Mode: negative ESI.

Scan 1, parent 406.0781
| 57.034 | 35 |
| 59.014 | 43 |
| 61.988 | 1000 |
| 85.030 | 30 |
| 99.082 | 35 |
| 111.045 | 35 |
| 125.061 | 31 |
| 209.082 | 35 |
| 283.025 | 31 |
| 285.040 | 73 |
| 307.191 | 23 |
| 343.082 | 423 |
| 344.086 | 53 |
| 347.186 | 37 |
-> Precursor ion composition C18H16NO10-; no structure assigned. Collision energy 27.5.
Peaks: 285.040 = C15H9O6-; 59.014 = C2H3O2-

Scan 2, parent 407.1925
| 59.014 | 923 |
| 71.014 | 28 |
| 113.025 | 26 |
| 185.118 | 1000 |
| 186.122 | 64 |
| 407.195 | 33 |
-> Composition C18H31O10-; not identified further. Collision energy 27.5.
Peaks: 407.195 = precursor; 185.118 = C10H17O3-; 59.014 = C2H3O2-

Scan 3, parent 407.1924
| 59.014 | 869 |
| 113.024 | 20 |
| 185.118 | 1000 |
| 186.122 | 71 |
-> Composition C18H31O10-; not identified further. Collision energy 27.5.
Peaks: 185.118 = C10H17O3-; 59.014 = C2H3O2-

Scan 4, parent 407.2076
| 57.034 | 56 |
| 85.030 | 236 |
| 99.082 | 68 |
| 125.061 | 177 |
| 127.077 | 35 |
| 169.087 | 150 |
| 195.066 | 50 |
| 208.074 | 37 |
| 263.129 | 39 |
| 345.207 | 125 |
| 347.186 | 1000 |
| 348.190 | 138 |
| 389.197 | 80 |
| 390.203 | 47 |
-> Composition C22H31O7-; not identified further. Collision energy 27.5.
Peaks: 389.197 = C22H29O6- (H2O lost); 347.186 = C20H27O5- (C2H4O2 lost); 345.207 = C21H29O4- (CH2O3 lost); 195.066 = C10H11O4-; 169.087 = C9H13O3-; 125.061 = C7H9O2-; 99.082 = C6H11O-; 85.030 = C4H5O2-; 57.034 = C3H5O-

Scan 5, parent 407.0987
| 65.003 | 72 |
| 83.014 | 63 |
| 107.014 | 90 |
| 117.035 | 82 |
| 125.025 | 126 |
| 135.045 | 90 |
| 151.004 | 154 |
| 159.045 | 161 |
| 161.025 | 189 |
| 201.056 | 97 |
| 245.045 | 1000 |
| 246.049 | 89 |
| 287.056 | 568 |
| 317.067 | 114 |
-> Level 3: C19H20O10 | [M-H]- | 1,5-anhydro-1-[2,4,6-trihydroxy-3-(4-hydroxybenzoyl)phenyl]-d-glucitol or isomer | O=C(c1ccc(O)cc1)c1c(O)cc(O)c(C2OC(CO)C(O)C(O)C2O)c1O. Collision energy 27.5.
Peaks: 317.067 = C16H13O7- (C3H6O3 lost); 287.056 = C15H11O6-; 245.045 = C13H9O5-; 201.056 = C12H9O3-; 161.025 = C9H5O3-; 159.045 = C10H7O2-; 135.045 = C8H7O2-; 125.025 = C6H5O3-; 117.035 = C8H5O-; 83.014 = C4H3O2-; 65.003 = C4HO-

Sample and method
Species named by the depositors: Hypericum longistylum
Instrument: Q Exactive
Project: Reference metabolome of Hypericum longistylum, several tissues, redundant spectra removed
